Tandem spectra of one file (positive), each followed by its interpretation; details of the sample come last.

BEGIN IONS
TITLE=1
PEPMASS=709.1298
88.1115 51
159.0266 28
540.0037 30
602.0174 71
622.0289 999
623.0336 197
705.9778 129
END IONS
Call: Unknown. Retention 52 s.

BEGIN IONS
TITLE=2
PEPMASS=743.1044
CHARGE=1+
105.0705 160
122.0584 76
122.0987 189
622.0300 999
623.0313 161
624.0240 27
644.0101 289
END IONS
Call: Formula only (level 4): C21H23FN8O21, [M+H]+. Retention 101 s.
Assigned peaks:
644.0101 = C16H13FN6O21+•
122.0987 = C5H13FNO+

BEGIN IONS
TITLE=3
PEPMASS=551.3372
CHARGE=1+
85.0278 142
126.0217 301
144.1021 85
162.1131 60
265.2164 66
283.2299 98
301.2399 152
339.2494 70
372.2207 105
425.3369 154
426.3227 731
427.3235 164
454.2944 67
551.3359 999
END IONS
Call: Ion C26H51N2O8S+, likely [M+H]+ of C26H50N2O8S; structure open. Likely class: Fatty Acyls. Retention 310 s.
Structure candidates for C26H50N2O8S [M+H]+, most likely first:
C[N+](C)(C)CC(CC(=O)[O-])OC(=O)CCCCCCCCCCCCCCCC(=O)NCCS(=O)(=O)O (in silico) 20%
not listed 80%
Assigned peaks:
551.3359 = C26H51N2O8S+ (precursor)
426.3227 = C24H44NO5+
425.3369 = C24H45N2O4+
372.2207 = C19H34NO4S+
339.2494 = C15H35N2O6+
301.2399 = C20H31NO+•
283.2299 = C20H29N+•
265.2164 = C17H29O2+
162.1131 = C7H16NO3+
144.1021 = C7H14NO2+
126.0217 = C2H8NO3S+
85.0278 = C4H5O2+

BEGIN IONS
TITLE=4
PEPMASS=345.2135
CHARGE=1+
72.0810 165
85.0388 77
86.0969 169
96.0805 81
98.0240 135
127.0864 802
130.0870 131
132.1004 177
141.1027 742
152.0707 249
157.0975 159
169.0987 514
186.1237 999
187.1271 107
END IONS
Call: Ion C15H29N4O5+, likely [M+H]+ of C15H28N4O5; structure open. Retention 198 s.
Structure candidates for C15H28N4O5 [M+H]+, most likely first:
Asn-Val-Leu, CC(C)CC(NC(=O)C(NC(=O)C(N)CC(N)=O)C(C)C)C(=O)O 19%
Asn-Val-Ile, CCC(C)C(NC(=O)C(NC(=O)C(N)CC(N)=O)C(C)C)C(=O)O 5%
not listed 76%
Assigned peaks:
186.1237 = C8H16N3O2+
157.0975 = C7H13N2O2+
152.0707 = C8H10NO2+
141.1027 = C7H13N2O+
130.0870 = C6H12NO2+
127.0864 = C6H11N2O+
98.0240 = C4H4NO2+
96.0805 = C6H10N+
86.0969 = C5H12N+
72.0810 = C4H10N+

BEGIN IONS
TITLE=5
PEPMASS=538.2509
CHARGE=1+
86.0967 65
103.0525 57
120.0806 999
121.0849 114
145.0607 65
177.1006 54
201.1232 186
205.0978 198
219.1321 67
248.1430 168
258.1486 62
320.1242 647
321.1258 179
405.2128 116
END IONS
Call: Ion C24H36N5O9+, likely [M+H]+ of C24H35N5O9; structure open. Likely class: Polypeptides. Retention 207 s.
Assigned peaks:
320.1242 = C15H18N3O5+
258.1486 = C16H20NO2+
248.1430 = C18H18N+
205.0978 = C11H13N2O2+
201.1232 = C9H17N2O3+
145.0607 = C5H9N2O3+
120.0806 = C8H10N+
86.0967 = C5H12N+

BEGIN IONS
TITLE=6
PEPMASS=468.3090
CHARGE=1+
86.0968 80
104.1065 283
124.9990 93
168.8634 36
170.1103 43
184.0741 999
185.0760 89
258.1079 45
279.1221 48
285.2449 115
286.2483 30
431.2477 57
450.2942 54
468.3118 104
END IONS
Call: Level 3: LPC 14:0 | C22H46NO7P | [M+H]+. Retention 373 s.
Assigned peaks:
468.3118 = C22H47NO7P+ (precursor)
285.2449 = C20H31N+•
184.0741 = C5H15NO4P+
104.1065 = C5H14NO+
86.0968 = C5H12N+

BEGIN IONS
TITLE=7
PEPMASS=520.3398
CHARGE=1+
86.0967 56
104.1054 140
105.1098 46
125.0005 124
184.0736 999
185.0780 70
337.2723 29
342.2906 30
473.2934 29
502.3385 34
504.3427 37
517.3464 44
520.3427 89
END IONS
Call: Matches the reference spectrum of LPC 18:2: C26H50NO7P, ion [M+H]+. Class: lysophosphatidylcholine. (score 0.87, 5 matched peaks). Retention 396 s.
Assigned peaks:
520.3427 = C26H51NO7P+ (precursor)
184.0736 = C5H15NO4P+
125.0005 = C2H6O4P+
86.0967 = C5H12N+

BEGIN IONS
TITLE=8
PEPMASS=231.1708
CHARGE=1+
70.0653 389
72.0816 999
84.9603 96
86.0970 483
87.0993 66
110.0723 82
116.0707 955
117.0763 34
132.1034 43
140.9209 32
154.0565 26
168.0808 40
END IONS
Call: Ion C11H23N2O3+, likely [M+H]+ of C11H22N2O3; structure open. Likely class: Carboxylic acids and derivatives. Retention 184 s.
Assigned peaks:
116.0707 = C5H10NO2+
86.0970 = C5H12N+
72.0816 = C4H10N+
70.0653 = C4H8N+

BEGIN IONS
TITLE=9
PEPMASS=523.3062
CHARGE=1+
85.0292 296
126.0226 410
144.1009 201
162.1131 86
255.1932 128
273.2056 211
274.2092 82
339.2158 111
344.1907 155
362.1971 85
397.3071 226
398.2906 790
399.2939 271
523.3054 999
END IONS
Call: Ion C24H47N2O8S+, likely [M+H]+ of C24H46N2O8S; structure open. Retention 284 s.
Structure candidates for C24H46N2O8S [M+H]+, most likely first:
C[N+](C)(C)CC(CC(=O)[O-])OC(=O)CCCCCCCCCCCCCC(=O)NCCS(=O)(=O)O (in silico) 22%
not listed 78%
Assigned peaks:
523.3054 = C24H47N2O8S+ (precursor)
398.2906 = C22H40NO5+
397.3071 = C22H41N2O4+
344.1907 = C17H30NO4S+
273.2056 = C15H29O4+
162.1131 = C7H16NO3+
126.0226 = C2H8NO3S+
85.0292 = C4H5O2+

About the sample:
Source: Acinonyx jubatus
Acquired on: maXis
Preparation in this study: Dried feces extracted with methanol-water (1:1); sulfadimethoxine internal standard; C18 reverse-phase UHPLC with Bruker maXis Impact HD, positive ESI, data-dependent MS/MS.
Treatment: diet change to new meat diet
Method: C18 positive ESI maXis
Time: DAY 3
Material: feces
Health: healthy
Title: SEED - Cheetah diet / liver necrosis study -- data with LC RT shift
